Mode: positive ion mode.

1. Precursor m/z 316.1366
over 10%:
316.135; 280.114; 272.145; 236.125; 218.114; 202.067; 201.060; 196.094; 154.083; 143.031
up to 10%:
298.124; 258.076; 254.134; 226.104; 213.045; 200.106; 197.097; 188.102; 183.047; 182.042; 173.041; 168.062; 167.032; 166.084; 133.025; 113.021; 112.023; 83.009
C12H23NNaO7+; most likely C12H23NO7 as [M+Na]+. No structure assigned. Class: Carboxylic acids and derivatives. Estimated probability 0.99.
Chance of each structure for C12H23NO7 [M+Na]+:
CC(C)CC(NC(C=O)C(O)C(O)C(O)CO)C(=O)O 9%
CCC(C)C(NC(C=O)C(O)C(O)C(O)CO)C(=O)O (in silico) 8%
other 83%
Peak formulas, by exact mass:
316.135: C12H23NNaO7+ (precursor)
236.125: C11H19NNaO3+ (loss of CH4O4)
226.104: C9H17NNaO4+ (loss of C3H6O3)
196.094: C8H15NNaO3+
182.042: C6H9NNaO4+
154.083: C6H13NNaO2+
143.031: C4H8NaO4+
113.021: C3H6NaO3+
83.009: C2H4NaO2+

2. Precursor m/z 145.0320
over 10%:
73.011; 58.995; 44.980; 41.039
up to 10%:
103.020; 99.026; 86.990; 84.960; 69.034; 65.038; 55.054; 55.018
Ion formula C6H9O2S+; adduct and structure open. Estimated probability 1.00.
Chance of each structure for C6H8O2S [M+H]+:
3-prop-2-enylsulfanylprop-2-enoic acid, C=CCSC=CC(=O)O 14%
2-[(Z)-prop-1-enyl]sulfanylprop-2-enoic acid, C=C(SC=CC)C(=O)O 3%
other 83%
Peak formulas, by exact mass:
99.026: C5H7S+ (loss of CH2O2)
86.990: C3H3OS+ (loss of C3H6O)
73.011: C3H5S+ (loss of C3H4O2)
65.038: C5H5+ (loss of CH4O2S)
58.995: C2H3S+ (loss of C4H6O2)
55.054: C4H7+ (loss of C2H2O2S)
44.980: CHS+
41.039: C3H5+

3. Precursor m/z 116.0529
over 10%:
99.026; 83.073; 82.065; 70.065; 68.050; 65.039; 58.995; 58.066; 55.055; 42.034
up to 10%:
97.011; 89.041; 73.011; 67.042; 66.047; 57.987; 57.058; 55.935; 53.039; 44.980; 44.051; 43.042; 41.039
Ion formula probably C5H10NS+. Estimated probability 0.89.
Peak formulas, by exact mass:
99.026: C5H7S+ (loss of NH3)
82.065: C5H8N+ (loss of H2S)
73.011: C3H5S+ (loss of C2H5N)
70.065: C4H8N+ (loss of CH2S)
68.050: C4H6N+ (loss of CH4S)
65.039: C5H5+ (loss of H5NS)
58.995: C2H3S+ (loss of C3H7N)
58.066: C3H8N+ (loss of C2H2S)
55.055: C4H7+ (loss of CH3NS)
44.980: CHS+ (loss of C4H9N)
42.034: C2H4N+ (loss of C3H6S)

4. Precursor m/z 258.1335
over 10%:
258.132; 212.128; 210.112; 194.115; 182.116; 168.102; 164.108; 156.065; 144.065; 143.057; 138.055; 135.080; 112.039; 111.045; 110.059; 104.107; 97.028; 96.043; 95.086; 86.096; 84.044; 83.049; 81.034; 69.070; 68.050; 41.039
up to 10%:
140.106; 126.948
Ion formula C12H20NO5+; adduct and structure open. Class: Carboxylic acids and derivatives. Estimated probability 0.99.
Peak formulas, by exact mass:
258.132: C12H20NO5+ (precursor)
212.128: C11H18NO3+ (loss of CH2O2)
210.112: C11H16NO3+ (loss of CH4O2)
182.116: C10H16NO2+ (loss of C2H4O3)
168.102: C9H14NO2+ (loss of C3H6O3)
156.065: C7H10NO3+
144.065: C6H10NO3+
140.106: C8H14NO+
138.055: C7H8NO2+
135.080: C9H11O+
112.039: C5H6NO2+
110.059: C6H8NO+
104.107: C5H14NO+
97.028: C5H5O2+
96.043: C5H6NO+
95.086: C7H11+
86.096: C5H12N+
84.044: C4H6NO+
83.049: C5H7O+
81.034: C5H5O+
69.070: C5H9+
68.050: C4H6N+
41.039: C3H5+

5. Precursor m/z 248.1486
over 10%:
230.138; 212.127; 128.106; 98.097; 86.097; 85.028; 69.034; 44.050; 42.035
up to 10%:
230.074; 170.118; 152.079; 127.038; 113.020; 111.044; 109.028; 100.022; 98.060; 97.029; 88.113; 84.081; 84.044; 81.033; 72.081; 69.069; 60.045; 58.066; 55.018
C11H22NO5+; most likely C11H21NO5 as [M+H]+. No structure assigned. Estimated probability 0.93.
Chance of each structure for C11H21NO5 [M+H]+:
OCC1OC(O)(CN2CCCCC2)C(O)C1O 12%
2-(hydroxymethyl)-6-piperidin-1-yloxane-3,4,5-triol, OCC1OC(N2CCCCC2)C(O)C(O)C1O 5%
other 83%
Peak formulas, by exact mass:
230.138: C11H20NO4+ (loss of H2O)
212.127: C11H18NO3+ (loss of 2 H2O)
170.118: C9H16NO2+ (loss of C2H6O3)
128.106: C7H14NO+
111.044: C6H7O2+
109.028: C6H5O2+
98.097: C6H12N+
98.060: C5H8NO+
97.029: C5H5O2+
86.097: C5H12N+
85.028: C4H5O2+
84.081: C5H10N+
84.044: C4H6NO+
81.033: C5H5O+
72.081: C4H10N+
69.069: C5H9+
69.034: C4H5O+
60.045: C2H6NO+
58.066: C3H8N+
55.018: C3H3O+
44.050: C2H6N+

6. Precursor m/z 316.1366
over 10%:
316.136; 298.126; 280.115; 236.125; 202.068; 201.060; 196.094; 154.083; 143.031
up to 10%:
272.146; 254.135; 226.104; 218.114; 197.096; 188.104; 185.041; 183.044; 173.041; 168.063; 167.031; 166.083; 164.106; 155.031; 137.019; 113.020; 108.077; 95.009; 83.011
C12H23NNaO7+; most likely C12H23NO7 as [M+Na]+. No structure assigned. Class: Carboxylic acids and derivatives. Estimated probability 1.00.
Chance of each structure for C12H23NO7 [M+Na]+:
CC(C)CC(NC(C=O)C(O)C(O)C(O)CO)C(=O)O 9%
CCC(C)C(NC(C=O)C(O)C(O)C(O)CO)C(=O)O (in silico) 8%
other 83%
Peak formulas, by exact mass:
316.136: C12H23NNaO7+ (precursor)
298.126: C12H21NNaO6+ (loss of H2O)
272.146: C11H23NNaO5+ (loss of CO2)
254.135: C11H21NNaO4+ (loss of CH2O3)
236.125: C11H19NNaO3+ (loss of CH4O4)
226.104: C9H17NNaO4+ (loss of C3H6O3)
202.068: C6H13NNaO5+
196.094: C8H15NNaO3+
173.041: C5H10NaO5+
168.063: C6H11NNaO3+
167.031: C6H8NaO4+
154.083: C6H13NNaO2+
143.031: C4H8NaO4+
113.020: C3H6NaO3+
83.011: C2H4NaO2+

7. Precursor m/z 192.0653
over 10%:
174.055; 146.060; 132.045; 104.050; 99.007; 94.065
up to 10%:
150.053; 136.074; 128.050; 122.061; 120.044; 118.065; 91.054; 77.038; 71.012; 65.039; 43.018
C10H10NO3+; most likely C10H9NO3 as [M+H]+. No structure assigned. Estimated probability 0.86.
Peak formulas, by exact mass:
174.055: C10H8NO2+ (loss of H2O)
146.060: C9H8NO+ (loss of CH2O2)
132.045: C8H6NO+ (loss of C2H4O2)
128.050: C9H6N+ (loss of CH2O2 + H2O)
122.061: C7H8NO+ (loss of C3H2O2)
120.044: C7H6NO+ (loss of C3H4O2)
118.065: C8H8N+ (loss of C2H2O3)
104.050: C7H6N+ (loss of C3H4O3)
99.007: C4H3O3+ (loss of C6H7N)
94.065: C6H8N+ (loss of C4H2O3)
77.038: C6H5+

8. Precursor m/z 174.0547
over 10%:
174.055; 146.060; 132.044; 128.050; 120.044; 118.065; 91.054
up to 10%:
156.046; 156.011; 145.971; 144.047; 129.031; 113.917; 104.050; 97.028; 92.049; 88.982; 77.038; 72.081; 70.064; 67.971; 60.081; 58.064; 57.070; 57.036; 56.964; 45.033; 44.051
Ion formula C10H8NO2+; adduct and structure open. Estimated probability 1.00.
Peak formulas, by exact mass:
174.055: C10H8NO2+ (precursor)
146.060: C9H8NO+ (loss of CO)
132.044: C8H6NO+ (loss of C2H2O)
128.050: C9H6N+ (loss of CH2O2)
120.044: C7H6NO+ (loss of C3H2O)
118.065: C8H8N+ (loss of C2O2)
92.049: C6H6N+ (loss of C4H2O2)
91.054: C7H7+ (loss of C3HNO2)
77.038: C6H5+ (loss of C4H3NO2)

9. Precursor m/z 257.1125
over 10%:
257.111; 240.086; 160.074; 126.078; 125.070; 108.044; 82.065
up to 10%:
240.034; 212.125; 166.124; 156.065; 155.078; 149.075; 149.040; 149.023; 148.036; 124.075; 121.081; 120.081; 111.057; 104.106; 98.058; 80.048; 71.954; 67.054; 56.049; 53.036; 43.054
C11H17N2O5+; most likely C11H16N2O5 as [M+H]+. No structure assigned. Estimated probability 0.71.
Chance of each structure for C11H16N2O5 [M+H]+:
1-(beta-Ribofuranosyl)-1,4-dihydronicotinamide, NC(=O)C1=CN(C2OC(CO)C(O)C2O)C=CC1 39%
NC(=O)C1=CN(C2OC(CO)C(O)C2O)CC=C1 11%
NC(=O)C1=CC=CN(C2OC(CO)C(O)C2O)C1 6%
other 44%
Peak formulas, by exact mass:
257.111: C11H17N2O5+ (precursor)
240.086: C11H14NO5+ (loss of NH3)
160.074: C10H10NO+ (loss of CH7NO4)
156.065: C7H10NO3+
149.023: C8H5O3+
125.070: C6H9N2O+
124.075: C7H10NO+
120.081: C8H10N+
108.044: C6H6NO+
104.106: C5H14NO+
82.065: C5H8N+
80.048: C5H6N+
67.054: C5H7+
56.049: C3H6N+
43.054: C3H7+

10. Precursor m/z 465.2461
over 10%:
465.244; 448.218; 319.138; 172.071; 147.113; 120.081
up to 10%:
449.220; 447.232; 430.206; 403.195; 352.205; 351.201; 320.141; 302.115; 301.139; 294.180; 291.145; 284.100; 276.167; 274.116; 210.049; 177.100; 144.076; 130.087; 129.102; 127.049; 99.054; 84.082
C21H33N6O6+; most likely C21H32N6O6 as [M+H]+. No structure assigned. Class: Polypeptides. Estimated probability 0.99.
Chance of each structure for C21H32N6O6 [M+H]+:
NCCCCC(NC(=O)C(Cc1ccccc1)NC(=O)CNC(=O)C(N)CC(N)=O)C(=O)O (in silico) 21%
other 79%
Peak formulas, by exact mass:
465.244: C21H33N6O6+ (precursor)
448.218: C21H30N5O6+ (loss of NH3)
447.232: C21H31N6O5+ (loss of H2O)
430.206: C21H28N5O5+ (loss of H2O + NH3)
403.195: C20H27N4O5+ (loss of CH6N2O)
351.201: C17H27N4O4+
319.138: C15H19N4O4+
301.139: C13H21N2O6+
294.180: C15H24N3O3+
291.145: C14H19N4O3+
172.071: C6H10N3O3+
147.113: C6H15N2O2+
144.076: C5H10N3O2+
129.102: C6H13N2O+
127.049: C5H7N2O2+
120.081: C8H10N+
99.054: C4H7N2O+
84.082: C5H10N+

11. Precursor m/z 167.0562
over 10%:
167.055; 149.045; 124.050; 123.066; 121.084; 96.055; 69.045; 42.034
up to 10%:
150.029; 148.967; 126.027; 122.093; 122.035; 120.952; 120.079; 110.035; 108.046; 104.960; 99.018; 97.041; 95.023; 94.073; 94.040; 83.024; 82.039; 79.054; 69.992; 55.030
C6H7N4O2+; most likely C6H6N4O2 as [M+H]+. No structure assigned. Class: Imidazopyrimidines. Estimated probability 0.99.
Chance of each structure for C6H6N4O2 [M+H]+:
3-Methylxanthine, Cn1c(=O)[nH]c(=O)c2[nH]cnc21 21%
9-Methylxanthine, Cn1cnc2c(=O)[nH]c(=O)[nH]c21 9%
7-methylxanthine, Cn1cnc2nc(O)nc(O)c21 8%
7-methyl-3,9-dihydropurine-2,8-dione, Cn1c(=O)[nH]c2[nH]c(=O)ncc21 5%
other 57%
Peak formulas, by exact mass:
167.055: C6H7N4O2+ (precursor)
149.045: C6H5N4O+ (loss of H2O)
124.050: C5H6N3O+ (loss of HNCO)
123.066: C5H7N4+ (loss of CO2)
110.035: C4H4N3O+ (loss of C2H3NO)
99.018: C3H3N2O2+ (loss of C3H4N2)
96.055: C4H6N3+ (loss of C2HNO2)
94.040: C4H4N3+ (loss of C2H3NO2)
82.039: C3H4N3+ (loss of C3H3NO2)
69.045: C3H5N2+ (loss of C3H2N2O2)
42.034: C2H4N+

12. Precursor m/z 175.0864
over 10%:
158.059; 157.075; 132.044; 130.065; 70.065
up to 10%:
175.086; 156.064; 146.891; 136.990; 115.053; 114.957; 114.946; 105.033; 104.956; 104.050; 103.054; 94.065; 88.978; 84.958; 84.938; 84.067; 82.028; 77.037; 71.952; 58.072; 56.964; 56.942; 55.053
C10H11N2O+; most likely C10H10N2O as [M+H]+. No structure assigned. Estimated probability 0.90.
Peak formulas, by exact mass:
175.086: C10H11N2O+ (precursor)
158.059: C10H8NO+ (loss of NH3)
157.075: C10H9N2+ (loss of H2O)
132.044: C8H6NO+ (loss of C2H5N)
130.065: C9H8N+ (loss of CH3NO)
105.033: C7H5O+ (loss of C3H6N2)
94.065: C6H8N+ (loss of C4H3NO)
82.028: C4H4NO+ (loss of C6H7N)
70.065: C4H8N+

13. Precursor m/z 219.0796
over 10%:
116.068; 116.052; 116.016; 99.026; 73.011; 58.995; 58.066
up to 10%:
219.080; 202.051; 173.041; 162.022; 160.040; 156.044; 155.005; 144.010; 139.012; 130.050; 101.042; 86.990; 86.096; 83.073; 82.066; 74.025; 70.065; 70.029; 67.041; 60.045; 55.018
C8H15N2O3S+; most likely C8H14N2O3S as [M+H]+. No structure assigned. Class: Carboxylic acids and derivatives. Estimated probability 0.97.
Chance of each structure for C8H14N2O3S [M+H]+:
CC1(C)NC(C(=O)NCC(=O)O)CS1 (in silico) 18%
CCC1NC(C(=O)NCC(=O)O)CS1 (in silico) 4%
other 78%
Peak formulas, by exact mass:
219.080: C8H15N2O3S+ (precursor)
162.022: C5H8NO3S+ (loss of C3H7N)
130.050: C5H8NO3+ (loss of C3H7NS)
116.052: C5H10NS+
116.016: C4H6NOS+
99.026: C5H7S+
86.990: C3H3OS+
73.011: C3H5S+
70.065: C4H8N+
58.995: C2H3S+
58.066: C3H8N+

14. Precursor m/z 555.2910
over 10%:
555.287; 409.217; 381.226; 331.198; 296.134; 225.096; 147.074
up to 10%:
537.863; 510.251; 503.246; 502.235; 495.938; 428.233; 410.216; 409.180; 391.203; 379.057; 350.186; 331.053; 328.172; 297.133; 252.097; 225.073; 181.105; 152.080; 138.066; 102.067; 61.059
C23H39N8O8+; most likely C23H38N8O8 as [M+H]+. No structure assigned. Class: Polypeptides. Estimated probability 0.95.
Chance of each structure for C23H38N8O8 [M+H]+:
CCC(C)C(NC(=O)C(C)NC(=O)C(Cc1cnc[nH]1)NC(=O)C(N)CO)C(=O)NC(CCC(N)=O)C(=O)O (in silico) 17%
CC(C)CC(NC(=O)C(C)NC(=O)C(Cc1cnc[nH]1)NC(=O)C(N)CO)C(=O)NC(CCC(N)=O)C(=O)O (in silico) 3%
other 80%
Peak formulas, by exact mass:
555.287: C23H39N8O8+ (precursor)
409.217: C18H29N6O5+
409.180: C12H25N8O8+
391.203: C13H27N8O6+
328.172: C12H22N7O4+
252.097: C11H14N3O4+
225.096: C8H17O7+
225.073: C7H9N6O3+
138.066: C6H8N3O+

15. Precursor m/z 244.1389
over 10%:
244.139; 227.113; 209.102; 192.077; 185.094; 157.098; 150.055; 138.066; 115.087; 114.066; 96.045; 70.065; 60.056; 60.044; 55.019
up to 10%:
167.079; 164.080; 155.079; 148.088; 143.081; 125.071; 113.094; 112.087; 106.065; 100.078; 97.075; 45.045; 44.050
Ion formula C9H18N5O3+; adduct and structure open. Estimated probability 0.97.
Peak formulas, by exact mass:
244.139: C9H18N5O3+ (precursor)
227.113: C9H15N4O3+ (loss of NH3)
209.102: C9H13N4O2+ (loss of H2O + NH3)
143.081: C6H11N2O2+
138.066: C6H8N3O+
125.071: C6H9N2O+
115.087: C5H11N2O+
114.066: C4H8N3O+
112.087: C5H10N3+
106.065: C7H8N+
96.045: C5H6NO+
70.065: C4H8N+
60.044: C2H6NO+

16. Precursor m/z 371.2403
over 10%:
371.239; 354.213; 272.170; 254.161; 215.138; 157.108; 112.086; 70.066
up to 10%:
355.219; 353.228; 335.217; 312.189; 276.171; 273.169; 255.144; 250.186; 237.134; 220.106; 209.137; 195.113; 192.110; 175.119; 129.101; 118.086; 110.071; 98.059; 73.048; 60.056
C16H31N6O4+; most likely C16H30N6O4 as [M+H]+. No structure assigned. Class: Carboxylic acids and derivatives. Estimated probability 0.99.
Chance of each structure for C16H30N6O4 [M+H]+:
Arg-Pro-Val, CC(C)C(NC(=O)C1CCCN1C(=O)C(N)CCCN=C(N)N)C(=O)O 47%
other 53%
Peak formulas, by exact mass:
371.239: C16H31N6O4+ (precursor)
354.213: C16H28N5O4+ (loss of NH3)
353.228: C16H29N6O3+ (loss of H2O)
335.217: C16H27N6O2+ (loss of 2 H2O)
312.189: C13H24N6O3+•
276.171: C15H22N3O2+ (loss of CH9N3O2)
272.170: C11H22N5O3+ (loss of C5H9NO)
255.144: C11H19N4O3+
254.161: C11H20N5O2+
250.186: C9H24N5O3+
237.134: C11H17N4O2+
215.138: C10H19N2O3+
195.113: C10H15N2O2+
175.119: C6H15N4O2+
157.108: C6H13N4O+
129.101: C6H13N2O+
118.086: C5H12NO2+
112.086: C5H10N3+
110.071: C5H8N3+
98.059: C5H8NO+
70.066: C4H8N+

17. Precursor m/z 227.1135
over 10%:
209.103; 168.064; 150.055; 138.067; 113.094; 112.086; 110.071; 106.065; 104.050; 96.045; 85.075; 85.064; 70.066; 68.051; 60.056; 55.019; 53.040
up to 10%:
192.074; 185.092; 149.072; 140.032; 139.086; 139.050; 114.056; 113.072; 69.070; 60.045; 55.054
C9H15N4O3+; most likely C9H14N4O3 as [M+H]+. No structure assigned. Estimated probability 0.92.
Peak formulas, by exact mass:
209.103: C9H13N4O2+ (loss of H2O)
185.092: C8H13N2O3+ (loss of CH2N2)
168.064: C8H10NO3+ (loss of CH5N3)
150.055: C8H8NO2+ (loss of CH7N3O)
139.086: C7H11N2O+ (loss of C2H4N2O2)
139.050: C6H7N2O2+ (loss of C3H8N2O)
114.056: C5H8NO2+
112.086: C5H10N3+
110.071: C5H8N3+
106.065: C7H8N+
104.050: C7H6N+
96.045: C5H6NO+
85.075: C4H9N2+
85.064: C5H9O+
70.066: C4H8N+
69.070: C5H9+
60.045: C2H6NO+
55.054: C4H7+
55.019: C3H3O+

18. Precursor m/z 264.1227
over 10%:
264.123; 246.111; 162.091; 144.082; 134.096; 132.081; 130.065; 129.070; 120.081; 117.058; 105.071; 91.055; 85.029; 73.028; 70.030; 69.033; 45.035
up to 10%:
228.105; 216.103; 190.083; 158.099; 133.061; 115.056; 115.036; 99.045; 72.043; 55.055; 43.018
Ion formula C14H18NO4+; adduct and structure open. Estimated probability 0.99.
Peak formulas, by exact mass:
264.123: C14H18NO4+ (precursor)
246.111: C14H16NO3+ (loss of H2O)
162.091: C10H12NO+
134.096: C9H12N+
132.081: C9H10N+
130.065: C9H8N+
129.070: C10H9+
120.081: C8H10N+
91.055: C7H7+
85.029: C4H5O2+
73.028: C3H5O2+
72.043: C3H6NO+
69.033: C4H5O+
43.018: C2H3O+

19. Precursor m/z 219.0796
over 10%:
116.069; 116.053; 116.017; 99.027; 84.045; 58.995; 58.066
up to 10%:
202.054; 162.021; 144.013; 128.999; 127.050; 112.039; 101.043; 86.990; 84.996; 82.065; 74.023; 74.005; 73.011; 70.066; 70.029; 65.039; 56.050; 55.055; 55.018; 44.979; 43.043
C8H15N2O3S+; most likely C8H14N2O3S as [M+H]+. No structure assigned. Class: Carboxylic acids and derivatives. Estimated probability 0.99.
Chance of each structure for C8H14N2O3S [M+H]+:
CC1(C)NC(C(=O)NCC(=O)O)CS1 (in silico) 11%
CCC1NC(C(=O)NCC(=O)O)CS1 (in silico) 6%
C=CCSCC(N)C(=O)NCC(=O)O (in silico) 3%
other 80%
Peak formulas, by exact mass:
116.053: C5H10NS+
116.017: C4H6NOS+
112.039: C5H6NO2+
99.027: C5H7S+
84.045: C4H6NO+
82.065: C5H8N+
74.023: C2H4NO2+
73.011: C3H5S+
70.066: C4H8N+
58.995: C2H3S+
58.066: C3H8N+
56.050: C3H6N+
55.055: C4H7+

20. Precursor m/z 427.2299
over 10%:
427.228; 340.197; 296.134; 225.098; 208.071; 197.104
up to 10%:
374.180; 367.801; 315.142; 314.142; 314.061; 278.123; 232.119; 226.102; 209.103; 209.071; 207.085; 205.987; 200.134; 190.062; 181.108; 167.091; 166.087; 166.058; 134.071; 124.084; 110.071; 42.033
C18H31N6O6+; most likely C18H30N6O6 as [M+H]+. No structure assigned. Class: Polypeptides. Estimated probability 0.96.
Chance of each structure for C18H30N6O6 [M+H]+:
CC(C)CC(NC(=O)C(C)NC(=O)C(Cc1cnc[nH]1)NC(=O)C(N)CO)C(=O)O (in silico) 9%
CCC(C)C(NC(=O)C(C)NC(=O)C(Cc1cnc[nH]1)NC(=O)C(N)CO)C(=O)O (in silico) 3%
other 88%
Peak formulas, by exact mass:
427.228: C18H31N6O6+ (precursor)
374.180: C18H24N5O4+ (loss of 2 H2O + NH3)
340.197: C15H26N5O4+ (loss of C3H5NO2)
296.134: C12H18N5O4+
278.123: C12H16N5O3+
225.098: C9H13N4O3+
209.103: C9H13N4O2+
208.071: C9H10N3O3+
207.085: C8H15O6+
197.104: C10H15NO3+•
167.091: C6H15O5+
110.071: C5H8N3+

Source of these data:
Organism or sample type: Homo sapiens
Mass spectrometer: 6545 Q-TOF LC/MS
Project: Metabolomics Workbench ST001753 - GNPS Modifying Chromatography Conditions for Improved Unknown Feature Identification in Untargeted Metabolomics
